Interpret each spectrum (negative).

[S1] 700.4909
++++ (> 60 %): 265.217 [C17H29O2-] | +++ (25–60 %): 251.202 [C16H27O2-] 255.234 | ++ (5–25 %): 211.130 267.233 [C17H31O2-] 269.249 [C17H33O2-] 700.492 [precursor]
Ion formula probably C38H71NO8P-. Retention 678 s. Collision energy 30.

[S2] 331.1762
++++ (> 60 %): 59.014 [C2H3O2-] | ++ (5–25 %): 87.009 [C3H3O3-] 271.120 [C13H19O6-] 288.313 331.174 [precursor]
Ion formula C16H27O7-; adduct and structure open. Retention 681 s. Collision energy 30.

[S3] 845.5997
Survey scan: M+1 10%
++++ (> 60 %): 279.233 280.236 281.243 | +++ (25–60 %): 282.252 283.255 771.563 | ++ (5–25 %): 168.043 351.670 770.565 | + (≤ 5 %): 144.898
Not annotated. Retention 678 s. Collision energy 30.

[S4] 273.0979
++++ (> 60 %): 59.014 [C2H3O2-] 213.077 [C10H13O5-] | +++ (25–60 %): 87.009 [C3H3O3-] 273.097 [precursor] | ++ (5–25 %): 188.002
Ion formula C12H17O7-; adduct and structure open. Retention 679 s. Collision energy 30.

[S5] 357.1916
++++ (> 60 %): 59.014 [C2H3O2-] | +++ (25–60 %): 53.909 110.055 143.071 [C7H11O3-]
Ion formula C18H29O7-; adduct and structure open. Retention 679 s. Collision energy 30.

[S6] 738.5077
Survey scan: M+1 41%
++++ (> 60 %): 289.218 [C19H29O2-] | +++ (25–60 %): 269.248 [C17H33O2-] | ++ (5–25 %): 239.291 245.227 [C18H29-] 248.097 255.236 260.818 263.202 [C17H27O2-] 277.216 303.233 [C20H31O2-] 333.878 586.061 738.506 [precursor]
Ion C41H73NO8P-, likely [M-H]- of C41H74NO8P; structure open. Retention 683 s. Collision energy 30.

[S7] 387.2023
++++ (> 60 %): 59.014 [C2H3O2-] | ++ (5–25 %): 68.922 97.066 [C6H9O-] 113.061 [C6H9O2-] 354.834 387.201 [precursor]
Ion formula C19H31O8-; adduct and structure open. Retention 682 s. Collision energy 30.

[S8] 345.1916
++++ (> 60 %): 59.014 [C2H3O2-] | +++ (25–60 %): 113.061 [C6H9O2-] | ++ (5–25 %): 57.034 [C3H5O-] 87.009 [C3H3O3-] 89.905 162.947 198.982
Ion formula C17H29O7-; adduct and structure open. Retention 684 s. Collision energy 30.

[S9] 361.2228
++++ (> 60 %): 59.014 [C2H3O2-] | ++ (5–25 %): 57.035 [C3H5O-] 97.066 [C6H9O-] 114.921 284.099
Ion formula C18H33O7-; adduct and structure open. Retention 678 s. Collision energy 30.

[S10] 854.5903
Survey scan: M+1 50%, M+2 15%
++++ (> 60 %): 277.217 [C18H29O2-] | +++ (25–60 %): 295.264 [C19H35O2-] 305.249 [C20H33O2-] 780.555 [C44H79NO8P-] | ++ (5–25 %): 267.233 [C17H31O2-] 278.220 303.233 [C20H31O2-] | + (≤ 5 %): 168.043 [C4H11NO4P-] 224.070 269.249 277.177 296.269 306.252 492.312 520.338 781.554
Lipid: PC 18:3_19:1 (C45H82NO8P, [M+CH3COO]-). Retention 682 s. Collision energy 30.

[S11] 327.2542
++++ (> 60 %): 59.014 [C2H3O2-] 327.256 [precursor] | +++ (25–60 %): 87.009 [C3H3O3-] 309.245 | ++ (5–25 %): 175.065 267.114
Ion formula C19H35O4-; adduct and structure open. Retention 684 s. Collision energy 30.

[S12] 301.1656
++++ (> 60 %): 59.014 [C2H3O2-] | +++ (25–60 %): 73.029 [C3H5O2-] 87.009 [C3H3O3-] 87.046 [C4H7O2-] 301.166 [precursor] | ++ (5–25 %): 139.964
Ion formula C15H25O6-; adduct and structure open. Retention 682 s. Collision energy 30.

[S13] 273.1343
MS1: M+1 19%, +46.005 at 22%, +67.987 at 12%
++++ (> 60 %): 59.014 [C2H3O2-] 213.077 [C10H13O5-] 273.135 [precursor] | +++ (25–60 %): 87.009 [C3H3O3-] | ++ (5–25 %): 54.929 67.041
Ion formula C13H21O6-; adduct and structure open. Retention 682 s. Collision energy 30.

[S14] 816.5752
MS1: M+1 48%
++++ (> 60 %): 279.233 [C18H31O2-] | +++ (25–60 %): 255.233 [C16H31O2-] 267.233 [C17H31O2-] 742.540 [C41H77NO8P-] | ++ (5–25 %): 280.236 | + (≤ 5 %): 168.043 224.069 253.217 265.218 269.248 281.248 480.310 [C23H47NO7P-] 743.551
phosphatidylcholine; PC 34:2; C42H80NO8P; [M+CH3COO]-. Retention 680 s. Collision energy 30.

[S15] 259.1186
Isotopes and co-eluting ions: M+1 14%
++++ (> 60 %): 59.014 [C2H3O2-] 87.009 [C3H3O3-] 259.119 [precursor] | ++ (5–25 %): 57.035 [C3H5O-] 64.977 84.951
Ion formula C12H19O6-; adduct and structure open. Retention 682 s. Collision energy 30.

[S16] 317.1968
++++ (> 60 %): 59.014 [C2H3O2-] 99.045 [C5H7O2-] | +++ (25–60 %): 87.009 [C3H3O3-]
Ion formula C16H29O6-; adduct and structure open. Retention 681 s. Collision energy 30.

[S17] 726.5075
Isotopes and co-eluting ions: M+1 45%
++++ (> 60 %): 279.233 [C18H31O2-] | +++ (25–60 %): 267.233 [C17H31O2-] | ++ (5–25 %): 265.217 [C17H29O2-] 280.237 726.511 [precursor] | + (≤ 5 %): 140.012 [C2H7NO4P-] 196.038 268.237 464.277 [C22H43NO7P-]
[M-H]- of PE 17:1_18:2, C40H74NO8P (rule-based lipid annotation). Retention 682 s. Collision energy 30.

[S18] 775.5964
++++ (> 60 %): 295.265 [C19H35O2-] 301.218 [C20H29O2-] | +++ (25–60 %): 701.565 | ++ (5–25 %): 140.012 [C2H7NO4P-] 168.044 [C4H11NO4P-] 253.218 254.220 257.228 [C19H29-] 267.232 [C17H31O2-] 492.313 | + (≤ 5 %): 196.038 [C5H11NO5P-] 301.256
Lipid SM 35:1;O2 (C40H81N2O6P, [M+CH3COO]-); chains and positions are not fixed. Retention 684 s. Collision energy 30.

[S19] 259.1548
++++ (> 60 %): 59.014 [C2H3O2-] 87.009 [C3H3O3-] | +++ (25–60 %): 99.045 [C5H7O2-] 111.082 [C7H11O-] 259.156 [precursor] | ++ (5–25 %): 214.798
Ion formula C13H23O5-; adduct and structure open. Retention 679 s. Collision energy 30.

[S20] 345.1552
++++ (> 60 %): 59.014 [C2H3O2-] | ++ (5–25 %): 57.034 [C3H5O-] 87.009 [C3H3O3-] 157.872 185.956 256.792 313.762
Ion formula C16H25O8-; adduct and structure open. Retention 679 s. Collision energy 30.

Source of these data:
Sample origin: Caenorhabditis elegans
MS platform: Thermo Orbitrap ID-X Tribrid
Study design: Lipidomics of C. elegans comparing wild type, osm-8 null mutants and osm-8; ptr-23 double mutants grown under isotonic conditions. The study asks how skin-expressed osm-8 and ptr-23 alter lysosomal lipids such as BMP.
Run details: medium: NGM plates with OP50, 51 mM NaCl; time: day 1 adult; material: whole worms (day 1 adults); method: negative mode lipidomics, C18; genotype: wild type
Dataset: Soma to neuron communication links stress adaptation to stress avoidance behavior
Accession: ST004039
